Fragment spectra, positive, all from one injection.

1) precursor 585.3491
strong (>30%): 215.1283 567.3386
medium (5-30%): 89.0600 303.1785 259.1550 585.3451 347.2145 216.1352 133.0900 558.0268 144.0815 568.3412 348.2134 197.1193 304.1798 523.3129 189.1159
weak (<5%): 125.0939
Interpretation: Assigned ions: 567.3386 C27H51O12+, 215.1283 C11H19O4+. Ion C27H53O13+, likely [M+H]+ of C27H52O13; structure open. Eluted at 4.0 min.
Structure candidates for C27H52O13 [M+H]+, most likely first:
- O=C(O)CCCCCCCC(=O)OCCOCCOCCOCCOCCOCCOCCOCCOCCO (in silico) (17%)
- O=C(CCCCCCCC(=O)OCCOCCOCCOCCOCCO)OCCOCCOCCOCCO (in silico) (4%)
- none of these (79%)

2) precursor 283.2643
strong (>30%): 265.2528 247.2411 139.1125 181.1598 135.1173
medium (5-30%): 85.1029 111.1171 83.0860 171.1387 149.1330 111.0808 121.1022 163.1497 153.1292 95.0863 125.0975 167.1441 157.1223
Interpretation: Assigned ions: 265.2528 C18H33O+, 247.2411 C18H31+, 135.1173 C10H15+. The ion is C18H35O2+. Eluted at 6.5 min.

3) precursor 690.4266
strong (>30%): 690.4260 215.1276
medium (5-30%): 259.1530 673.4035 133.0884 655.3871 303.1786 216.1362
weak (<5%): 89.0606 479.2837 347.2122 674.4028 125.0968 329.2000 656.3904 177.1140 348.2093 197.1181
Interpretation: Main product ions: 655.3871 C31H59O14+, 303.1786 C15H27O6+, 259.1530 C13H23O5+, 215.1276 C11H19O4+. Ion C31H64NO15+, likely [M+NH4]+ of C31H60O15; structure open. Eluted at 4.0 min.
Structure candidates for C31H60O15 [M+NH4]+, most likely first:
- O=C(O)CCCCCCCC(=O)OCCOCCOCCOCCOCCOCCOCCOCCOCCOCCOCCO (in silico) (19%)
- none of these (81%)

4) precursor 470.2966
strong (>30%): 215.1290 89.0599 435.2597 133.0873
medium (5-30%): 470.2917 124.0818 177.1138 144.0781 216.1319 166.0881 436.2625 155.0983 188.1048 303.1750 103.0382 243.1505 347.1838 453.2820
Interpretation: Assigned ions: 435.2597 C21H39O9+, 103.0382 C4H7O3+, 89.0599 C4H9O2+. The ion is C21H44NO10+. Eluted at 3.8 min.

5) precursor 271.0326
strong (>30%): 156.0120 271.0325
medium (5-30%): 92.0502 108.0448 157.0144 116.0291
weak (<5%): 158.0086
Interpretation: Assigned ions: 158.0086 C6H8NS2+, 156.0120 C6H6NO2S+, 108.0448 C6H6NO+, 92.0502 C6H6N+. sulfamethizole, C9H10N4O2S2, [M+H]+, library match (level 2). SMILES Cc1nnc(NS(=O)(=O)c2ccc(N)cc2)s1. Eluted at 2.6 min.

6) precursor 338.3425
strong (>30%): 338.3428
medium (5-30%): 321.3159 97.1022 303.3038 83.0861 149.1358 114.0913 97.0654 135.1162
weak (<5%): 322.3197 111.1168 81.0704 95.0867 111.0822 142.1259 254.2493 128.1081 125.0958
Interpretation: Peaks explained: 321.3159 C22H41O+, 303.3038 C22H39+, 114.0913 C6H12NO+, 83.0861 C6H11+. Ion C22H44NO+, likely [M+H]+ of C22H43NO; structure open. Class: Fatty Acyls. Eluted at 8.4 min.

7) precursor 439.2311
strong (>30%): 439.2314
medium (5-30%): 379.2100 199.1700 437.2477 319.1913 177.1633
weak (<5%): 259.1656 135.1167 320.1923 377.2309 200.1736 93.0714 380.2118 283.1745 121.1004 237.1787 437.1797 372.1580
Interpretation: Peaks explained: 377.2309 C20H34NaO5+, 319.1913 C19H27O4+, 259.1656 C15H24NaO2+, 199.1700 C12H23O2+, 177.1633 C13H21+, 135.1167 C10H15+. Ion C21H36NaO8+, likely [M+Na]+ of C21H36O8; structure open. Class: Carboxylic acids and derivatives. Eluted at 5.7 min.

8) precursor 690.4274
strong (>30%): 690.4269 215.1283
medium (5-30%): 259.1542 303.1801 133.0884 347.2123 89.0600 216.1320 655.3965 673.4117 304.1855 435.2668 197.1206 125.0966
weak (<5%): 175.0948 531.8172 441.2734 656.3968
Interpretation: Fragment formulas: 303.1801 C15H27O6+, 259.1542 C13H23O5+, 215.1283 C11H19O4+, 89.0600 C4H9O2+. Ion C31H64NO15+, likely [M+NH4]+ of C31H60O15; structure open. Eluted at 4.0 min.
Structure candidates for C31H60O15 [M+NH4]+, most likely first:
- O=C(O)CCCCCCCC(=O)OCCOCCOCCOCCOCCOCCOCCOCCOCCOCCOCCO (in silico) (19%)
- none of these (81%)

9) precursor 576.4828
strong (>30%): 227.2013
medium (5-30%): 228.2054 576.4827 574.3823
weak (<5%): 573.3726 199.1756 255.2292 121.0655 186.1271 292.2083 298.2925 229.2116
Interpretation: The ion is C32H66NO7+. Another ion of the same compound would help confirm this. Eluted at 9.2 min.

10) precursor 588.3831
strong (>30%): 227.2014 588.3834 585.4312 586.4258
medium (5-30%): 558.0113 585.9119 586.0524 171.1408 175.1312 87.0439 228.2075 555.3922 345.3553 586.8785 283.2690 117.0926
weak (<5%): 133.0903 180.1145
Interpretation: Not annotated. Eluted at 8.6 min.

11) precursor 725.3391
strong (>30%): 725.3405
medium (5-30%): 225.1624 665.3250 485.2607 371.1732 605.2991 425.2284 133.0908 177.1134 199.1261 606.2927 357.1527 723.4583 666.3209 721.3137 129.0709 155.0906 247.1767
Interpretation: Main product ions: 666.3209 C37H44N7O3S+, 665.3250 C38H45N6O3S+, 225.1624 C17H21+, 129.0709 C7H10FO+. C39H46FN8O3S+ fits the precursor and fragments; [M+H]+ of C39H45FN8O3S. Structure not assigned. Eluted at 5.6 min.

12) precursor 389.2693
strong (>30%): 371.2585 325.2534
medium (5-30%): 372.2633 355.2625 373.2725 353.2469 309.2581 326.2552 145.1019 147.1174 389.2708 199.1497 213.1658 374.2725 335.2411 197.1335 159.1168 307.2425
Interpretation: Peaks explained: 371.2585 C24H35O3+, 353.2469 C24H33O2+, 325.2534 C23H33O+, 309.2581 C23H33+. The ion is C24H37O4+. Eluted at 5.2 min.

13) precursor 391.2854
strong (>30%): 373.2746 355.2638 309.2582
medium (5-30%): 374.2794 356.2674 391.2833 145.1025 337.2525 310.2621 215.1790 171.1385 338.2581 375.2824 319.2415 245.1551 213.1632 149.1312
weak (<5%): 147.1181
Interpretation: Neutral losses: H2O (water) to 373.2746, H4O2 (two waters) to 355.2638. [M+H]+ of 12-Ketolithocholic acid (C24H38O4); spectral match. CC(CCC(=O)O)C1CCC2C3CCC4CC(O)CCC4(C)C3CC(=O)C12C. Eluted at 5.1 min.

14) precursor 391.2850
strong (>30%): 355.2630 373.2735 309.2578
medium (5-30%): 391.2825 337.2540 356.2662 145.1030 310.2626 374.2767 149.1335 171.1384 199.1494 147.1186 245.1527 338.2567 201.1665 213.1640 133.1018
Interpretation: Neutral losses: H2O (water) to 373.2735, H4O2 (two waters) to 355.2630. [M+H]+ of C24H38O4. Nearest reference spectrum 12-Ketolithocholic acid, CC(CCC(=O)O)C1CCC2C3CCC4CC(O)CCC4(C)C3CC(=O)C12C; the fit is partial, so an isomer is as likely. Class: Lipids and lipid-like molecules / Steroids and steroid derivatives. Eluted at 5.1 min.

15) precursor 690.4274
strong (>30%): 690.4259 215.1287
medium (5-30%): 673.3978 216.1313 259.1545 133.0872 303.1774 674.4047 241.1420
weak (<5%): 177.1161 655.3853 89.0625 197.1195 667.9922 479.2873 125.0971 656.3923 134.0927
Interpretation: Main product ions: 673.3978 C31H61O15+, 655.3853 C31H59O14+, 259.1545 C13H23O5+, 241.1420 C13H21O4+. The ion is C31H64NO15+. Eluted at 4.0 min.

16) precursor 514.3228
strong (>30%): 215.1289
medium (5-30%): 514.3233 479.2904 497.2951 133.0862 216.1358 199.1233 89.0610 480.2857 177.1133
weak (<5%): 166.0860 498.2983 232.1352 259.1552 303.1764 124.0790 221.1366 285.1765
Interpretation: Main product ions: 497.2951 C23H45O11+, 166.0860 C9H12NO2+. The ion is C23H48NO11+. Eluted at 3.9 min.

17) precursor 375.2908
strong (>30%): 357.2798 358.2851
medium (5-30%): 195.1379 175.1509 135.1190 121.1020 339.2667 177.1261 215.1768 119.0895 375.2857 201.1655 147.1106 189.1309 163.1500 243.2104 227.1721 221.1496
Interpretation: Peaks explained: 357.2798 C24H37O2+, 195.1379 C12H19O2+. The ion is C24H39O3+. Class: Steroids and steroid derivatives. Eluted at 5.4 min.

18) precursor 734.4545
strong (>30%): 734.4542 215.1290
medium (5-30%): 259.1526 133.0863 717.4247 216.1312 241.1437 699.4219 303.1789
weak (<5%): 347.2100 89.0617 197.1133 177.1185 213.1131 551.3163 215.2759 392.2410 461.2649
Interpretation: Assigned ions: 717.4247 C33H65O16+, 259.1526 C13H23O5+. The ion is C33H68NO16+. Eluted at 4.1 min.

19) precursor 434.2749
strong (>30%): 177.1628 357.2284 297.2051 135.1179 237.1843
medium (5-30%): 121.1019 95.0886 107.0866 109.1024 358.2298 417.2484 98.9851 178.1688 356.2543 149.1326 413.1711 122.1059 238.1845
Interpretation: Ion C21H40NO8+, likely [M+NH4]+ of C21H36O8; structure open. Class: Carboxylic acids and derivatives. Eluted at 5.8 min.
Structure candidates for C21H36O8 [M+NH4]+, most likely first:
- [7-acetyloxy-4,4-bis(3-acetyloxypropyl)heptyl] acetate, CC(=O)OCCCC(CCCOC(C)=O)(CCCOC(C)=O)CCCOC(C)=O (7%)
- [(2S,3S,4R)-2,3,4-triacetyloxytridecyl] acetate, CCCCCCCCCC(OC(C)=O)C(OC(C)=O)C(COC(C)=O)OC(C)=O (5%)
- none of these (88%)

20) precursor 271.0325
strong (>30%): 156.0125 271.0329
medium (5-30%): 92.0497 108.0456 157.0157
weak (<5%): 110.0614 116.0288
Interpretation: Neutral formula C9H10N4O2S2 ([M+H]+); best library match sulfamethizole, SMILES Cc1nnc(NS(=O)(=O)c2ccc(N)cc2)s1. Eluted at 2.6 min.

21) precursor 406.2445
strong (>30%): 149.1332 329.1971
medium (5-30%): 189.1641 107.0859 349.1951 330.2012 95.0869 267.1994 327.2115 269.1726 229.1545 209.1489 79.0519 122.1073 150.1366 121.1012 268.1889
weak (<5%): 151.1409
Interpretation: Peaks explained: 329.1971 C17H29O6+, 269.1726 C15H25O4+, 189.1641 C14H21+, 149.1332 C11H17+, 121.1012 C9H13+, 107.0859 C8H11+. Ion C19H36NO8+, likely [M+NH4]+ of C19H32O8; structure open. Class: Carboxylic acids and derivatives. Eluted at 5.3 min.

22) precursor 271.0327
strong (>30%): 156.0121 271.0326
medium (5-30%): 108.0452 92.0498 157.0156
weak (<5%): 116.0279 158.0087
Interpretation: Assigned ions: 158.0087 C6H8NS2+, 116.0279 C3H6N3S+, 108.0452 C6H6NO+, 92.0498 C6H6N+. [M+H]+, C9H10N4O2S2, Cc1nnc(NS(=O)(=O)c2ccc(N)cc2)s1, sulfamethizole [level 2]. (Benzenoids > Benzene and substituted derivatives). Eluted at 2.6 min.

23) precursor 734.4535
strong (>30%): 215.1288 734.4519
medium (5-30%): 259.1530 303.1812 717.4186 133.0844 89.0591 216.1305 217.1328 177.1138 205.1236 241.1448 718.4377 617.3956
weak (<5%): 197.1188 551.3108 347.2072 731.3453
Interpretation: Fragment formulas: 303.1812 C15H27O6+, 259.1530 C13H23O5+, 89.0591 C4H9O2+. The ion is C33H68NO16+. Eluted at 4.0 min.

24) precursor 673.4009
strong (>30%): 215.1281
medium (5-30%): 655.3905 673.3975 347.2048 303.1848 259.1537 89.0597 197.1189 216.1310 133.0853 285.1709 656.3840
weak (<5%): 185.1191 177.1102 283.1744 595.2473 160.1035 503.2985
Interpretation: Peaks explained: 655.3905 C31H59O14+, 347.2048 C17H31O7+, 283.1744 C12H27O7+, 259.1537 C13H23O5+, 215.1281 C11H19O4+, 89.0597 C4H9O2+. Ion C31H61O15+, likely [M+H]+ of C31H60O15; structure open. Eluted at 4.0 min.
Structure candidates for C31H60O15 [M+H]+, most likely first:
- O=C(O)CCCCCCCC(=O)OCCOCCOCCOCCOCCOCCOCCOCCOCCOCCOCCO (in silico) (22%)
- none of these (78%)

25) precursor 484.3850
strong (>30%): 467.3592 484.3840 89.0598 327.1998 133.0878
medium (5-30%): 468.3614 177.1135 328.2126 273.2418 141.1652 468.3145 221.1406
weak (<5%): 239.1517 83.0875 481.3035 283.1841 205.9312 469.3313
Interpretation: Fragment formulas: 467.3592 C24H51O8+, 327.1998 C14H31O8+, 89.0598 C4H9O2+. The ion is C24H54NO8+. Class: Organooxygen compounds. Eluted at 5.9 min.

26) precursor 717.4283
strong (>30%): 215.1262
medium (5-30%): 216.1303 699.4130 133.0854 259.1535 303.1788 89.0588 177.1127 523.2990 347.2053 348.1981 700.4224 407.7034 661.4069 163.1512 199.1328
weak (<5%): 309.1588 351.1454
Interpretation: Peaks explained: 699.4130 C33H63O15+, 303.1788 C15H27O6+, 259.1535 C13H23O5+, 215.1262 C11H19O4+, 177.1127 C8H17O4+, 89.0588 C4H9O2+. Ion C33H65O16+, likely [M+H]+ of C33H64O16; structure open. Eluted at 4.1 min.
Structure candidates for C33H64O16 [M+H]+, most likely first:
- O=C(O)CCCCCCCC(=O)OCCOCCOCCOCCOCCOCCOCCOCCOCCOCCOCCOCCO (in silico) (21%)
- none of these (79%)

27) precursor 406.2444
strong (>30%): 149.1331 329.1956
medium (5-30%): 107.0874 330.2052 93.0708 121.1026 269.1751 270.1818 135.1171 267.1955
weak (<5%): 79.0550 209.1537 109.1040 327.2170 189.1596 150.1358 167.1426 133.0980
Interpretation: Fragment formulas: 329.1956 C17H29O6+, 149.1331 C11H17+. Ion C19H36NO8+, likely [M+NH4]+ of C19H32O8; structure open. Class: Carboxylic acids and derivatives. Eluted at 5.3 min.

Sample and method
Organism: Homo sapiens
Mass spectrometer: maXis impact HD
Run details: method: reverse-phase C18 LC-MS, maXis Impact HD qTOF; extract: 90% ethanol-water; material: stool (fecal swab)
Project: American Gut Phase 1 - Metabolomics
